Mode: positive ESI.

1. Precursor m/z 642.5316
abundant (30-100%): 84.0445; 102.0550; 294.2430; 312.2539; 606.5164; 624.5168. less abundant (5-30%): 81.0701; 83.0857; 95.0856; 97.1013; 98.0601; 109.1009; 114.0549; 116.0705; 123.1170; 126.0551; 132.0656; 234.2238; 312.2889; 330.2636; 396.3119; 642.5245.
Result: Composition C37H72NO7+; not identified further. It comes off at 589 s.
Peak assignments: m/z 81.0701 C6H9+; m/z 83.0857 C6H11+; m/z 84.0445 C4H6NO+; m/z 95.0856 C7H11+; m/z 97.1013 C7H13+; m/z 98.0601 C5H8NO+; m/z 102.0550 C4H8NO2+; m/z 109.1009 C8H13+; m/z 114.0549 C5H8NO2+; m/z 116.0705 C5H10NO2+; m/z 123.1170 C9H15+; m/z 126.0551 C6H8NO2+; m/z 132.0656 C5H10NO3+; m/z 294.2430 C18H32NO2+; m/z 312.2539 C18H34NO3+; m/z 312.2889 C19H38NO2+; m/z 330.2636 C18H36NO4+; m/z 396.3119 C23H42NO4+; m/z 642.5245 C37H72NO7+ (precursor)

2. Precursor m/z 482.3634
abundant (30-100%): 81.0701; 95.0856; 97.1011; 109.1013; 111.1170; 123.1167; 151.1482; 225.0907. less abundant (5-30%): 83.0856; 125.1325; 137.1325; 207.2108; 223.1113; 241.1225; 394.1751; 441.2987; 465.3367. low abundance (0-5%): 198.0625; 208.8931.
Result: Composition C31H48NO3+; not identified further. It comes off at 594 s.
Peak assignments: m/z 81.0701 C6H9+; m/z 83.0856 C6H11+; m/z 95.0856 C7H11+; m/z 97.1011 C7H13+; m/z 109.1013 C8H13+; m/z 111.1170 C8H15+; m/z 123.1167 C9H15+; m/z 125.1325 C9H17+; m/z 137.1325 C10H17+; m/z 151.1482 C11H19+; m/z 207.2108 C15H27+; m/z 223.1113 C16H15O+; m/z 225.0907 C15H13O2+; m/z 241.1225 C16H17O2+; m/z 465.3367 C31H45O3+ (NH3 lost)

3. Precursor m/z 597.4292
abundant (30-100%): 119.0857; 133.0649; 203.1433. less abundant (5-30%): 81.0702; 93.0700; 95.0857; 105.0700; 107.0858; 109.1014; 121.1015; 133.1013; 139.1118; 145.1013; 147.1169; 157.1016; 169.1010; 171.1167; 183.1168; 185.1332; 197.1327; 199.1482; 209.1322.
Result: Tentative composition C41H57O3+. It comes off at 599 s.
Peak assignments: m/z 81.0702 C6H9+; m/z 93.0700 C7H9+; m/z 95.0857 C7H11+; m/z 105.0700 C8H9+; m/z 107.0858 C8H11+; m/z 109.1014 C8H13+; m/z 119.0857 C9H11+; m/z 121.1015 C9H13+; m/z 133.0649 C9H9O+; m/z 133.1013 C10H13+; m/z 139.1118 C9H15O+; m/z 145.1013 C11H13+; m/z 147.1169 C11H15+; m/z 157.1016 C12H13+; m/z 169.1010 C13H13+; m/z 171.1167 C13H15+; m/z 183.1168 C14H15+; m/z 185.1332 C14H17+; m/z 197.1327 C15H17+; m/z 199.1482 C15H19+; m/z 203.1433 C14H19O+; m/z 209.1322 C16H17+
Structure candidates for C41H56O3 [M+H]+, most likely first: COC(C)(C)C(O)C=CC(C)=CC=CC(C)=CC=CC(C)=CC=CC=C(C)C=CC=C(C)C=CC1=C(C)C(=O)CCC1(C)C (in silico): 0.06; 2'-methoxy-1'-hydroxy-beta,psi-caroten-4-one, COC(C=CC(C)=CC=CC(C)=CC=CC(C)=CC=CC=C(C)C=CC=C(C)C=CC1=C(C)C(=O)CCC1(C)C)C(C)(C)O: 0.05; none of these: 0.89

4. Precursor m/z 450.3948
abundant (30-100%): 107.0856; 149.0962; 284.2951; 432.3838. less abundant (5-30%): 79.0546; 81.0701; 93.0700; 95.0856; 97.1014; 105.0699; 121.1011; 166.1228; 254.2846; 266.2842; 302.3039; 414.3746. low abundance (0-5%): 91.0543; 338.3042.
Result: Lipid Cer 28:3;O2 (C28H51NO3, [M+H]+); chains and positions are not fixed. It comes off at 623 s.
Peak assignments: m/z 79.0546 C6H7+; m/z 81.0701 C6H9+; m/z 91.0543 C7H7+; m/z 93.0700 C7H9+; m/z 95.0856 C7H11+; m/z 97.1014 C7H13+; m/z 105.0699 C8H9+; m/z 107.0856 C8H11+; m/z 121.1011 C9H13+; m/z 149.0962 C10H13O+; m/z 166.1228 C10H16NO+; m/z 254.2846 C17H36N+; m/z 266.2842 C18H36N+; m/z 284.2951 C18H38NO+; m/z 338.3042 C21H40NO2+; m/z 414.3746 C28H48NO+ (2 H2O lost); m/z 432.3838 C28H50NO2+ (H2O lost)

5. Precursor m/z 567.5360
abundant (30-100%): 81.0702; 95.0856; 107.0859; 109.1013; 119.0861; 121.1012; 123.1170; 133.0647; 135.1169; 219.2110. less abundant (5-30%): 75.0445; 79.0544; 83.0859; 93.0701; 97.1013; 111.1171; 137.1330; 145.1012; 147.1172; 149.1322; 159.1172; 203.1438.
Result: Composition C36H71O4+; not identified further. It comes off at 625 s.
Peak assignments: m/z 75.0445 C3H7O2+; m/z 79.0544 C6H7+; m/z 81.0702 C6H9+; m/z 83.0859 C6H11+; m/z 93.0701 C7H9+; m/z 95.0856 C7H11+; m/z 97.1013 C7H13+; m/z 107.0859 C8H11+; m/z 109.1013 C8H13+; m/z 111.1171 C8H15+; m/z 119.0861 C9H11+; m/z 121.1012 C9H13+; m/z 123.1170 C9H15+; m/z 133.0647 C9H9O+; m/z 135.1169 C10H15+; m/z 137.1330 C10H17+; m/z 145.1012 C11H13+; m/z 147.1172 C11H15+; m/z 149.1322 C11H17+; m/z 159.1172 C12H15+; m/z 203.1438 C14H19O+; m/z 219.2110 C16H27+

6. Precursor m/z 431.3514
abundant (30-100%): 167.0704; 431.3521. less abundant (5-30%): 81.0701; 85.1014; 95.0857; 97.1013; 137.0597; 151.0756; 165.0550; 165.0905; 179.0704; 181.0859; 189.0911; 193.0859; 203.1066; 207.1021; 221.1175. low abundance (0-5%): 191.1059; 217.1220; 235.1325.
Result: Composition C28H47O3+; not identified further. It comes off at 629 s.
Peak assignments: m/z 81.0701 C6H9+; m/z 85.1014 C6H13+; m/z 95.0857 C7H11+; m/z 97.1013 C7H13+; m/z 137.0597 C8H9O2+; m/z 151.0756 C9H11O2+; m/z 165.0550 C9H9O3+; m/z 165.0905 C10H13O2+; m/z 167.0704 C9H11O3+; m/z 179.0704 C10H11O3+; m/z 181.0859 C10H13O3+; m/z 189.0911 C12H13O2+; m/z 191.1059 C12H15O2+; m/z 193.0859 C11H13O3+; m/z 203.1066 C13H15O2+; m/z 207.1021 C12H15O3+; m/z 217.1220 C14H17O2+; m/z 221.1175 C13H17O3+; m/z 235.1325 C14H19O3+; m/z 431.3521 C28H47O3+ (precursor)

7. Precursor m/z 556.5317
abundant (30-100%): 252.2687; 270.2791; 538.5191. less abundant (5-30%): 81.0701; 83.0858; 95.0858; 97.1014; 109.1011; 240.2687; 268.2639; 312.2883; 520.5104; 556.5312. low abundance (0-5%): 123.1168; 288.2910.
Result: Ion C34H70NO4+, likely [M+H]+ of C34H69NO4; structure open. It comes off at 641 s.
Peak assignments: m/z 81.0701 C6H9+; m/z 83.0858 C6H11+; m/z 95.0858 C7H11+; m/z 97.1014 C7H13+; m/z 109.1011 C8H13+; m/z 123.1168 C9H15+; m/z 240.2687 C16H34N+; m/z 252.2687 C17H34N+; m/z 268.2639 C17H34NO+; m/z 270.2791 C17H36NO+; m/z 288.2910 C17H38NO2+; m/z 520.5104 C34H66NO2+ (2 H2O lost); m/z 538.5191 C34H68NO3+ (H2O lost); m/z 556.5312 C34H70NO4+ (precursor)

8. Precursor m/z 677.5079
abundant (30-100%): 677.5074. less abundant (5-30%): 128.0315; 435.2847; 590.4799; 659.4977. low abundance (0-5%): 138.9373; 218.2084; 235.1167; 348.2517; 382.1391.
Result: Ion C37H70N2NaO7+, likely [M+Na]+ of C37H70N2O7; structure open. It comes off at 648 s.
Peak assignments: m/z 128.0315 C3H7NNaO3+; m/z 235.1167 C10H19O6+; m/z 348.2517 C19H35NNaO3+; m/z 435.2847 C22H40N2NaO5+; m/z 590.4799 C36H64NO5+ (CH6NNaO2 lost); m/z 659.4977 C37H68N2NaO6+ (H2O lost); m/z 677.5074 C37H70N2NaO7+ (precursor)
Structure candidates for C37H70N2O7 [M+Na]+, most likely first: CC(C)CCCCCCCCCCCC(=O)OC(CCCCCCCCCCCC(C)C)CC(=O)NCC(=O)NC(CO)C(=O)O: 0.50; NAGlySer 15:0/17:0, CCCCCCCCCCCCCCC(=O)OC(CCCCCCCC)CCCCCCCC(=O)NCC(=O)NC(CO)C(=O)O: 0.11; CCCC(C)CCCCCCCCCC(CC(=O)NCC(=O)NC(CO)C(=O)O)OC(=O)CCCCCCCCCCCC(C)C: 0.04; none of these: 0.35

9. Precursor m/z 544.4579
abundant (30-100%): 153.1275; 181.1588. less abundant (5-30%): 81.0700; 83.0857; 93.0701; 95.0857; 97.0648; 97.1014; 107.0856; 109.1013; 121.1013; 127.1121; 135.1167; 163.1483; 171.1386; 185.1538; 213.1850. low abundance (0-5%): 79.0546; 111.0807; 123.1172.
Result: Ion C31H62NO6+, likely [M+NH4]+ of C31H58O6; structure open. It comes off at 655 s.
Peak assignments: m/z 79.0546 C6H7+; m/z 81.0700 C6H9+; m/z 83.0857 C6H11+; m/z 93.0701 C7H9+; m/z 95.0857 C7H11+; m/z 97.0648 C6H9O+; m/z 97.1014 C7H13+; m/z 107.0856 C8H11+; m/z 109.1013 C8H13+; m/z 111.0807 C7H11O+; m/z 121.1013 C9H13+; m/z 123.1172 C9H15+; m/z 127.1121 C8H15O+; m/z 135.1167 C10H15+; m/z 153.1275 C10H17O+; m/z 163.1483 C12H19+; m/z 171.1386 C10H19O2+; m/z 181.1588 C12H21O+; m/z 185.1538 C11H21O2+; m/z 213.1850 C13H25O2+

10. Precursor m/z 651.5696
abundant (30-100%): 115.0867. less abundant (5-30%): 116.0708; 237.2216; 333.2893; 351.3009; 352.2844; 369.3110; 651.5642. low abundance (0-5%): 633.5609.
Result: Ion C39H75N2O5+, likely [M+H]+ of C39H74N2O5; structure open. It comes off at 673 s.
Peak assignments: m/z 115.0867 C5H11N2O+; m/z 116.0708 C5H10NO2+; m/z 237.2216 C16H29O+; m/z 333.2893 C21H37N2O+; m/z 351.3009 C21H39N2O2+; m/z 352.2844 C21H38NO3+; m/z 369.3110 C21H41N2O3+; m/z 651.5642 C39H75N2O5+ (precursor)
Structure candidates for C39H74N2O5 [M+H]+, most likely first: CCCCCCCCC=CCCCCCCCC(=O)OC(CCCCCCCCCCCCC)CC(=O)NC(CCCN)C(=O)O (in silico): 0.09; CCCCCCCCC=CCCCCCCCC(=O)OC(CCCCCCCC)CCCCCCC(=O)NC(CCCN)C(=O)O: 0.07; none of these: 0.84

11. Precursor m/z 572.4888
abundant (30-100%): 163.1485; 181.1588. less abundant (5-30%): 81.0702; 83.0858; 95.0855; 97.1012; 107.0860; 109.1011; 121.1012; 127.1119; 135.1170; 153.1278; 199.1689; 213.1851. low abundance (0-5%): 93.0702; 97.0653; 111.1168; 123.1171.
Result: Tentative composition C33H66NO6+. It comes off at 693 s.
Peak assignments: m/z 81.0702 C6H9+; m/z 83.0858 C6H11+; m/z 93.0702 C7H9+; m/z 95.0855 C7H11+; m/z 97.0653 C6H9O+; m/z 97.1012 C7H13+; m/z 107.0860 C8H11+; m/z 109.1011 C8H13+; m/z 111.1168 C8H15+; m/z 121.1012 C9H13+; m/z 123.1171 C9H15+; m/z 127.1119 C8H15O+; m/z 135.1170 C10H15+; m/z 153.1278 C10H17O+; m/z 163.1485 C12H19+; m/z 181.1588 C12H21O+; m/z 199.1689 C12H23O2+; m/z 213.1851 C13H25O2+

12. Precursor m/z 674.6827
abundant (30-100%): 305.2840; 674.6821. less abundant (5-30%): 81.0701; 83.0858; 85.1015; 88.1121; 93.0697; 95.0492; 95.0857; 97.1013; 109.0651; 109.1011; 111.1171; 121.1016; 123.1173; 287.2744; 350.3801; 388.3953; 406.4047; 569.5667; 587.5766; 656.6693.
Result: Tentative composition C45H88NO2+. It comes off at 736 s.
Peak assignments: m/z 81.0701 C6H9+; m/z 83.0858 C6H11+; m/z 85.1015 C6H13+; m/z 88.1121 C5H14N+; m/z 93.0697 C7H9+; m/z 95.0492 C6H7O+; m/z 95.0857 C7H11+; m/z 97.1013 C7H13+; m/z 109.0651 C7H9O+; m/z 109.1011 C8H13+; m/z 111.1171 C8H15+; m/z 121.1016 C9H13+; m/z 123.1173 C9H15+; m/z 287.2744 C21H35+; m/z 305.2840 C21H37O+; m/z 350.3801 C24H48N+; m/z 388.3953 C27H50N+; m/z 406.4047 C27H52NO+; m/z 587.5766 C40H75O2+ (C5H13N lost); m/z 656.6693 C45H86NO+ (H2O lost); m/z 674.6821 C45H88NO2+ (precursor)

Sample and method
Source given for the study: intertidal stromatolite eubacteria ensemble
MS platform: Q Exactive
Preparation in this study: Dried or wet substrate cores extracted with 100% methanol; reverse-phase C18 LC-MS/MS on Q Exactive, positive ESI.
Run details: method: C18 reverse phase, positive ESI, Q Exactive; setting: Middle of pool; extract: methanol (100%); time: day 2; material: stromatolite substrate core; core depth: 1-2cm
Project: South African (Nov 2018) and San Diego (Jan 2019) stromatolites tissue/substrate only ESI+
